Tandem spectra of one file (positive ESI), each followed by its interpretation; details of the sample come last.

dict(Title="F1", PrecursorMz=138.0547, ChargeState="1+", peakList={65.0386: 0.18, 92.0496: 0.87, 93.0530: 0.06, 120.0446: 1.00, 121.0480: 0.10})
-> The ion is C7H8NO2+. Confidence 1.00. Observed at 936 s.
Peak formulas, by exact mass: 65.0386 C5H5+ (loss of C2H3NO2); 92.0496 C6H6N+ (loss of CH2O2); 120.0446 C7H6NO+ (loss of H2O)

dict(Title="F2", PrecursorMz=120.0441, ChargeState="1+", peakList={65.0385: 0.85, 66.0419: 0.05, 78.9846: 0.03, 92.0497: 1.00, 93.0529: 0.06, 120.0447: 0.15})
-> The ion is C7H6NO+. Confidence 1.00. Observed at 937 s.
Peak formulas, by exact mass: 65.0385 C5H5+ (loss of C2HNO); 92.0497 C6H6N+ (loss of CO); 120.0447 precursor

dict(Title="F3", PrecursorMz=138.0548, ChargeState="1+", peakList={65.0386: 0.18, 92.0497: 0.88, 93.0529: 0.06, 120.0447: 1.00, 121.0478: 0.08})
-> The ion is C7H8NO2+. Class: Benzene and substituted derivatives. Confidence 1.00. Observed at 938 s.
Peak formulas, by exact mass: 65.0386 C5H5+ (loss of C2H3NO2); 92.0497 C6H6N+ (loss of CH2O2); 120.0447 C7H6NO+ (loss of H2O)

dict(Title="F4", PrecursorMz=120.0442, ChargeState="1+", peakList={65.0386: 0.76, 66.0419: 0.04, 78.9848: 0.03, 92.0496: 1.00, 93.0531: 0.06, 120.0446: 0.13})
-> The ion is C7H6NO+. Confidence 1.00. Observed at 938 s.
Peak formulas, by exact mass: 65.0386 C5H5+ (loss of C2HNO); 92.0496 C6H6N+ (loss of CO); 120.0446 precursor

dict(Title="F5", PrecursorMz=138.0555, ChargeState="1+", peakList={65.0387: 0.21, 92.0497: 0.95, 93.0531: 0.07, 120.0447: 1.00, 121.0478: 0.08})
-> The ion is C7H8NO2+. Confidence 1.00. Observed at 940 s.
Peak formulas, by exact mass: 65.0387 C5H5+ (loss of C2H3NO2); 92.0497 C6H6N+ (loss of CH2O2); 120.0447 C7H6NO+ (loss of H2O)

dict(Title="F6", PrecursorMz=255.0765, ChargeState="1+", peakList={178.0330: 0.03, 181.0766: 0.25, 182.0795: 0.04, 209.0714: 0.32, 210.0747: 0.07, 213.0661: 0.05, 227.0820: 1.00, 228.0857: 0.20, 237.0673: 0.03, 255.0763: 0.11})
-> C14H11N2O3+; most likely C14H10N2O3 as [M+H]+. No structure assigned. Confidence 0.98. Observed at 942 s.
Peak formulas, by exact mass: 181.0766 C12H9N2+ (loss of C2H2O3); 209.0714 C13H9N2O+ (loss of CH2O2); 213.0661 C12H9N2O2+ (loss of C2H2O); 227.0820 C13H11N2O2+ (loss of CO); 255.0763 precursor
Candidates for C14H10N2O3 [M+H]+, with the chance of each: 9H-Pyrido(3,4-b)indole-3-carboxylic acid, 1-acetyl-, CC(=O)c1nc(C(=O)O)cc2c1[nH]c1ccccc12 (15%); O=C(O)c1cc2c([nH]c3ccccc32)c(C=CO)n1 (in silico) (10%); none of these (75%)

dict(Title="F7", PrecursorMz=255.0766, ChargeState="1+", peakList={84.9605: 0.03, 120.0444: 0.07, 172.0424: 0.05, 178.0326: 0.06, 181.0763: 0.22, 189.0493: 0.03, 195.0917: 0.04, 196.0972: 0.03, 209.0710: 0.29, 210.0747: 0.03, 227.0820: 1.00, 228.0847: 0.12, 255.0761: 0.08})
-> C14H11N2O3+; most likely C14H10N2O3 as [M+H]+. No structure assigned. Confidence 0.95. Observed at 945 s.
Peak formulas, by exact mass: 120.0444 C7H6NO+; 181.0763 C12H9N2+ (loss of C2H2O3); 209.0710 C13H9N2O+ (loss of CH2O2); 227.0820 C13H11N2O2+ (loss of CO); 255.0761 precursor
Candidates for C14H10N2O3 [M+H]+, with the chance of each: 9H-Pyrido(3,4-b)indole-3-carboxylic acid, 1-acetyl-, CC(=O)c1nc(C(=O)O)cc2c1[nH]c1ccccc12 (15%); O=C(O)c1cc2c([nH]c3ccccc32)c(C=CO)n1 (in silico) (10%); none of these (75%)

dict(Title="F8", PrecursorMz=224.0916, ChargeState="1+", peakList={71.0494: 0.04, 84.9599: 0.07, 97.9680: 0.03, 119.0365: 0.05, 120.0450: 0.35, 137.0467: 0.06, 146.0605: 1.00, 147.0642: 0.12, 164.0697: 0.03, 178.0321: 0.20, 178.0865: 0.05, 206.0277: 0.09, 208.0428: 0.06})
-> C11H14NO4+; most likely C11H13NO4 as [M+H]+. No structure assigned. Confidence 0.99. Observed at 947 s.
Peak formulas, by exact mass: 120.0450 C7H6NO+; 146.0605 C9H8NO+ (loss of C2H6O3); 178.0865 C10H12NO2+ (loss of CH2O2)

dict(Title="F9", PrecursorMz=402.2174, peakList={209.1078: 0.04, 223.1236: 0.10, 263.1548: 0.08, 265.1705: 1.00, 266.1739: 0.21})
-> No confident match or formula. Observed at 951 s.

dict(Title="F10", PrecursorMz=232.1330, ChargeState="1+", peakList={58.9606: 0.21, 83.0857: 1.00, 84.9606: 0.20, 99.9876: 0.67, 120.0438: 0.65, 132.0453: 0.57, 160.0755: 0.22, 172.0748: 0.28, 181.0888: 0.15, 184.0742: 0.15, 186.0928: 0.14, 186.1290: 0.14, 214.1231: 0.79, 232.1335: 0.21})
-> The ion is C14H18NO2+. Confidence 0.99. Observed at 963 s.
Peak formulas, by exact mass: 83.0857 C6H11+; 120.0438 C7H6NO+; 132.0453 C8H6NO+; 160.0755 C10H10NO+ (loss of C4H8O); 181.0888 C13H11N+•; 214.1231 C14H16NO+ (loss of H2O); 232.1335 precursor

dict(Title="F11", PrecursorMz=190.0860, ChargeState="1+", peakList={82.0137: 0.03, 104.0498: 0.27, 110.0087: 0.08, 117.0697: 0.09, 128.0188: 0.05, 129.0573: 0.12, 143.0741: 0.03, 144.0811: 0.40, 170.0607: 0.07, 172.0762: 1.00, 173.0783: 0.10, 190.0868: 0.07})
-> C11H12NO2+; most likely C11H11NO2 as [M+H]+. No structure assigned. Confidence 0.96. Observed at 964 s.
Peak formulas, by exact mass: 104.0498 C7H6N+ (loss of C4H6O2); 117.0697 C9H9+ (loss of C2H3NO2); 129.0573 C9H7N+•; 144.0811 C10H10N+ (loss of CH2O2); 172.0762 C11H10NO+ (loss of H2O); 190.0868 precursor

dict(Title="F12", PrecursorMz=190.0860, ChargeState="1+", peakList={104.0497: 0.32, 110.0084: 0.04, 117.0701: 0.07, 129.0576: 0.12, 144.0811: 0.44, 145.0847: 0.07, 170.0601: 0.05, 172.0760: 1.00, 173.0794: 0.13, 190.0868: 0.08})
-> C11H12NO2+; most likely C11H11NO2 as [M+H]+. No structure assigned. Confidence 0.97. Observed at 966 s.
Peak formulas, by exact mass: 104.0497 C7H6N+ (loss of C4H6O2); 117.0701 C9H9+ (loss of C2H3NO2); 129.0576 C9H7N+•; 144.0811 C10H10N+ (loss of CH2O2); 172.0760 C11H10NO+ (loss of H2O); 190.0868 precursor

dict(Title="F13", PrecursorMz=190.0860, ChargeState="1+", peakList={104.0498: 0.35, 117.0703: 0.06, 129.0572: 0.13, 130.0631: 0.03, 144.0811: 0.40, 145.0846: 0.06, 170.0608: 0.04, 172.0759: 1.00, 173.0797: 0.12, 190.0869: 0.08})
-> C11H12NO2+; most likely C11H11NO2 as [M+H]+. No structure assigned. Confidence 0.97. Observed at 967 s.
Peak formulas, by exact mass: 104.0498 C7H6N+ (loss of C4H6O2); 117.0703 C9H9+ (loss of C2H3NO2); 129.0572 C9H7N+•; 144.0811 C10H10N+ (loss of CH2O2); 172.0759 C11H10NO+ (loss of H2O); 190.0869 precursor

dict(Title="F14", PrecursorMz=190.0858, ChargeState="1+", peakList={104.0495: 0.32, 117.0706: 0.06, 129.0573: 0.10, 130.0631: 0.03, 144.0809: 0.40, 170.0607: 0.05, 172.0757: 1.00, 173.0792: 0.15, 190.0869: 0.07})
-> C11H12NO2+; most likely C11H11NO2 as [M+H]+. No structure assigned. Confidence 0.97. Observed at 969 s.
Peak formulas, by exact mass: 104.0495 C7H6N+ (loss of C4H6O2); 117.0706 C9H9+ (loss of C2H3NO2); 129.0573 C9H7N+•; 144.0809 C10H10N+ (loss of CH2O2); 172.0757 C11H10NO+ (loss of H2O); 190.0869 precursor

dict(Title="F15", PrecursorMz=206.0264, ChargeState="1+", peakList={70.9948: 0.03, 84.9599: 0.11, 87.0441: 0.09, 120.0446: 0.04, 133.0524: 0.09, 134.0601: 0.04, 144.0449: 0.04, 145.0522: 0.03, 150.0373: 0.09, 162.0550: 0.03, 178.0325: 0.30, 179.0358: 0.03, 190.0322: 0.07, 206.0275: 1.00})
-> C10H8NO2S+; most likely C10H7NO2S as [M+H]+. No structure assigned. Confidence 0.91. Observed at 983 s.
Peak formulas, by exact mass: 70.9948 C3H3S+; 120.0446 C7H6NO+ (loss of C3H2OS); 133.0524 C8H7NO+•; 134.0601 C8H8NO+ (loss of C2OS); 144.0449 C9H6NO+ (loss of CH2OS); 150.0373 C8H8NS+ (loss of C2O2); 162.0550 C9H8NO2+ (loss of CS); 178.0325 C9H8NOS+ (loss of CO); 206.0275 precursor

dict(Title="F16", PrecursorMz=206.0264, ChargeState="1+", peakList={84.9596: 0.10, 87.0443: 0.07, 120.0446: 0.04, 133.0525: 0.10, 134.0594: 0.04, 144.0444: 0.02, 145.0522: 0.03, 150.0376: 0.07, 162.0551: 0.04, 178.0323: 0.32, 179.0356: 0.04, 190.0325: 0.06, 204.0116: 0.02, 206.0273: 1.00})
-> The ion is C10H8NO2S+. Confidence 0.93. Observed at 985 s.
Peak formulas, by exact mass: 120.0446 C7H6NO+ (loss of C3H2OS); 133.0525 C8H7NO+•; 134.0594 C8H8NO+ (loss of C2OS); 144.0444 C9H6NO+ (loss of CH2OS); 150.0376 C8H8NS+ (loss of C2O2); 162.0551 C9H8NO2+ (loss of CS); 178.0323 C9H8NOS+ (loss of CO); 206.0273 precursor

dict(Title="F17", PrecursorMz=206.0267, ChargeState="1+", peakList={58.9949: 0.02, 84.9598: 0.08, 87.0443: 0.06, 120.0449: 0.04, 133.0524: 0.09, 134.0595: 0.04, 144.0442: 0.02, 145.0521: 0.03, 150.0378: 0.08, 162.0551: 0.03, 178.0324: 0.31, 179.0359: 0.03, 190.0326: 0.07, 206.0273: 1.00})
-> C10H8NO2S+; most likely C10H7NO2S as [M+H]+. No structure assigned. Confidence 0.91. Observed at 986 s.
Peak formulas, by exact mass: 58.9949 C2H3S+; 120.0449 C7H6NO+ (loss of C3H2OS); 133.0524 C8H7NO+•; 134.0595 C8H8NO+ (loss of C2OS); 144.0442 C9H6NO+ (loss of CH2OS); 145.0521 C9H7NO+•; 150.0378 C8H8NS+ (loss of C2O2); 162.0551 C9H8NO2+ (loss of CS); 178.0324 C9H8NOS+ (loss of CO); 206.0273 precursor

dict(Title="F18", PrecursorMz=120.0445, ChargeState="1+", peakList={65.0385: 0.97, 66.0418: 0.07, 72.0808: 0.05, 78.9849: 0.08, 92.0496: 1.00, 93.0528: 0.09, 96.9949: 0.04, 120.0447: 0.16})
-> The ion is C7H6NO+. Confidence 0.90. Observed at 986 s.
Peak formulas, by exact mass: 65.0385 C5H5+ (loss of C2HNO); 92.0496 C6H6N+ (loss of CO); 120.0447 precursor

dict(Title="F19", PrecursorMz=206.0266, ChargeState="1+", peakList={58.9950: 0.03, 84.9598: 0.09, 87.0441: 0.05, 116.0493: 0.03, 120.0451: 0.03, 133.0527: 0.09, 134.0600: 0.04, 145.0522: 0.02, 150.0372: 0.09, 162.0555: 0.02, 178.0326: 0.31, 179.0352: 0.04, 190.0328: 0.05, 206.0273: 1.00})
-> C10H8NO2S+; most likely C10H7NO2S as [M+H]+. No structure assigned. Confidence 0.91. Observed at 987 s.
Peak formulas, by exact mass: 58.9950 C2H3S+; 116.0493 C8H6N+ (loss of C2H2O2S); 120.0451 C7H6NO+ (loss of C3H2OS); 133.0527 C8H7NO+•; 134.0600 C8H8NO+ (loss of C2OS); 150.0372 C8H8NS+ (loss of C2O2); 162.0555 C9H8NO2+ (loss of CS); 178.0326 C9H8NOS+ (loss of CO); 206.0273 precursor

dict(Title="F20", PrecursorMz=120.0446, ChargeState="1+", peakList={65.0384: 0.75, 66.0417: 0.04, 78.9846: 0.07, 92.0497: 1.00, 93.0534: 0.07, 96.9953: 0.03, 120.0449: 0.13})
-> The ion is C7H6NO+. Confidence 0.90. Observed at 988 s.
Peak formulas, by exact mass: 65.0384 C5H5+ (loss of C2HNO); 92.0497 C6H6N+ (loss of CO); 120.0449 precursor

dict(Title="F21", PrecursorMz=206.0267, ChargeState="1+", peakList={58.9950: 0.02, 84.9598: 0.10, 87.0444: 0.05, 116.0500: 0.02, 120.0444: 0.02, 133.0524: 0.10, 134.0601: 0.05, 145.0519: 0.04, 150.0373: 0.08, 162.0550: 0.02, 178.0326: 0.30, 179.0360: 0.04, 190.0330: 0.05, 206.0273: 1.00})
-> C10H8NO2S+; most likely C10H7NO2S as [M+H]+. No structure assigned. Confidence 0.91. Observed at 989 s.
Peak formulas, by exact mass: 58.9950 C2H3S+; 116.0500 C8H6N+ (loss of C2H2O2S); 120.0444 C7H6NO+ (loss of C3H2OS); 133.0524 C8H7NO+•; 134.0601 C8H8NO+ (loss of C2OS); 145.0519 C9H7NO+•; 150.0373 C8H8NS+ (loss of C2O2); 162.0550 C9H8NO2+ (loss of CS); 178.0326 C9H8NOS+ (loss of CO); 206.0273 precursor

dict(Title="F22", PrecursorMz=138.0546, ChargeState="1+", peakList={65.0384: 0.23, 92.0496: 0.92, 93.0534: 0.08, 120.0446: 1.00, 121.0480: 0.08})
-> The ion is C7H8NO2+. Class: Benzene and substituted derivatives. Confidence 1.00. Observed at 992 s.
Peak formulas, by exact mass: 65.0384 C5H5+ (loss of C2H3NO2); 92.0496 C6H6N+ (loss of CH2O2); 120.0446 C7H6NO+ (loss of H2O)

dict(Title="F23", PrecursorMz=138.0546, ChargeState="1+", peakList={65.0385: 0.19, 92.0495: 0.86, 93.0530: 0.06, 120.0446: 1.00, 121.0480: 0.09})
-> The ion is C7H8NO2+. Class: Benzene and substituted derivatives. Confidence 1.00. Observed at 993 s.
Peak formulas, by exact mass: 65.0385 C5H5+ (loss of C2H3NO2); 92.0495 C6H6N+ (loss of CH2O2); 120.0446 C7H6NO+ (loss of H2O)

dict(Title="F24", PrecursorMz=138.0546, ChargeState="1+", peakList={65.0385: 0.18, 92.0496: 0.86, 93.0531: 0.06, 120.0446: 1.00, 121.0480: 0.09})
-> The ion is C7H8NO2+. Class: Benzene and substituted derivatives. Confidence 1.00. Observed at 995 s.
Peak formulas, by exact mass: 65.0385 C5H5+ (loss of C2H3NO2); 92.0496 C6H6N+ (loss of CH2O2); 120.0446 C7H6NO+ (loss of H2O)

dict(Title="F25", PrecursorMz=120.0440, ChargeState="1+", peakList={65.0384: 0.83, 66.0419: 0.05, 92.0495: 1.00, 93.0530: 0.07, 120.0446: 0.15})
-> The ion is C7H6NO+. Confidence 1.00. Observed at 996 s.
Peak formulas, by exact mass: 65.0384 C5H5+ (loss of C2HNO); 92.0495 C6H6N+ (loss of CO); 120.0446 precursor

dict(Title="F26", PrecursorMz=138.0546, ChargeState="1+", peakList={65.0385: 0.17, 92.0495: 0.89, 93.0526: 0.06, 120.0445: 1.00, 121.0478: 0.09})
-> The ion is C7H8NO2+. Class: Benzene and substituted derivatives. Confidence 1.00. Observed at 997 s.
Peak formulas, by exact mass: 65.0385 C5H5+ (loss of C2H3NO2); 92.0495 C6H6N+ (loss of CH2O2); 120.0445 C7H6NO+ (loss of H2O)

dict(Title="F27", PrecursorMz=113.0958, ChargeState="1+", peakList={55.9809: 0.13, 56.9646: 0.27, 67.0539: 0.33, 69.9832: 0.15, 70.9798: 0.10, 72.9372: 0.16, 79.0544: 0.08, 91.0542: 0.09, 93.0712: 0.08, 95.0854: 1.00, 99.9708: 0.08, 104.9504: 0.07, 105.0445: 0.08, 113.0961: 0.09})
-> The ion is C7H13O+. Confidence 0.97. Observed at 997 s.
Peak formulas, by exact mass: 67.0539 C5H7+ (loss of C2H6O); 79.0544 C6H7+ (loss of CH6O); 95.0854 C7H11+ (loss of H2O); 113.0961 precursor

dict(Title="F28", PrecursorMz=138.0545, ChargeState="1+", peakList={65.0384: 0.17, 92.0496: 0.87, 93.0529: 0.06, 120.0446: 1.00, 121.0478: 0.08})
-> The ion is C7H8NO2+. Class: Benzene and substituted derivatives. Confidence 1.00. Observed at 998 s.
Peak formulas, by exact mass: 65.0384 C5H5+ (loss of C2H3NO2); 92.0496 C6H6N+ (loss of CH2O2); 120.0446 C7H6NO+ (loss of H2O)

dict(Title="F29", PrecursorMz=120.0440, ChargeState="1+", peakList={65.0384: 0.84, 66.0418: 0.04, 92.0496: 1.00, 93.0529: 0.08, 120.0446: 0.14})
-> The ion is C7H6NO+. Confidence 1.00. Observed at 999 s.
Peak formulas, by exact mass: 65.0384 C5H5+ (loss of C2HNO); 92.0496 C6H6N+ (loss of CO); 120.0446 precursor

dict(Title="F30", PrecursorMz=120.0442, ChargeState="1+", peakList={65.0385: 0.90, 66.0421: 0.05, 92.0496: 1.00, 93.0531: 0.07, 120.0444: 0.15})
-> The ion is C7H6NO+. Confidence 1.00. Observed at 1000 s.
Peak formulas, by exact mass: 65.0385 C5H5+ (loss of C2HNO); 92.0496 C6H6N+ (loss of CO); 120.0444 precursor

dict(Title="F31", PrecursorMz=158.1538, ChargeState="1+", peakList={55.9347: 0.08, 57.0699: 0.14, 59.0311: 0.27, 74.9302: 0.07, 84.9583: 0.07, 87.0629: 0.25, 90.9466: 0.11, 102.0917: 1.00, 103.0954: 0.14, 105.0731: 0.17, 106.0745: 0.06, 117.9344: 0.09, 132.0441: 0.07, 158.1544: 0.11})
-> The ion is C9H20NO+. Confidence 0.92. Observed at 1009 s.
Peak formulas, by exact mass: 57.0699 C4H9+; 102.0917 C5H12NO+ (loss of C4H8); 158.1544 precursor

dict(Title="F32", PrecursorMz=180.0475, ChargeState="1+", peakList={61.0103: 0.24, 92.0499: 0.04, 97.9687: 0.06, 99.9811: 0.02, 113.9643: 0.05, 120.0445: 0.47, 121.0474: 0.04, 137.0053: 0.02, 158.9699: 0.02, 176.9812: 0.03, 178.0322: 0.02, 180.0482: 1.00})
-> C9H10NOS+; most likely C9H9NOS as [M+H]+. No structure assigned. Confidence 0.95. Observed at 1023 s.
Peak formulas, by exact mass: 61.0103 C2H5S+; 92.0499 C6H6N+ (loss of C3H4OS); 97.9687 C3NOS+ (loss of C6H10); 120.0445 C7H6NO+ (loss of C2H4S); 137.0053 C7H5OS+ (loss of C2H5N); 180.0482 precursor
Candidates for C9H9NOS [M+H]+, with the chance of each: 2-(4,5-dihydro-1,3-thiazol-2-yl)phenol, Oc1ccccc1C1=NCCS1 (in silico) (17%); none of these (83%)

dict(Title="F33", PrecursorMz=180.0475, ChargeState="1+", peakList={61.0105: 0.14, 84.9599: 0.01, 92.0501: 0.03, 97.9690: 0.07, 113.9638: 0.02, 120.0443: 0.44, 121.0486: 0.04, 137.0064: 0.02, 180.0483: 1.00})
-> C9H10NOS+; most likely C9H9NOS as [M+H]+. No structure assigned. Confidence 0.96. Observed at 1024 s.
Peak formulas, by exact mass: 61.0105 C2H5S+; 92.0501 C6H6N+ (loss of C3H4OS); 97.9690 C3NOS+ (loss of C6H10); 120.0443 C7H6NO+ (loss of C2H4S); 137.0064 C7H5OS+ (loss of C2H5N); 180.0483 precursor
Candidates for C9H9NOS [M+H]+, with the chance of each: 2-(4,5-dihydro-1,3-thiazol-2-yl)phenol, Oc1ccccc1C1=NCCS1 (in silico) (17%); none of these (83%)

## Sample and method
Sample origin: Pseudomonas protegens
Acquired on: maXis
Preparation in this study: Cultures grown in DMBgly, KsB, MM9 or R4 media; extracts analysed by LC-MS/MS on a maXis qTOF.
Run details: strain: Pf5; medium: DMBgly
Data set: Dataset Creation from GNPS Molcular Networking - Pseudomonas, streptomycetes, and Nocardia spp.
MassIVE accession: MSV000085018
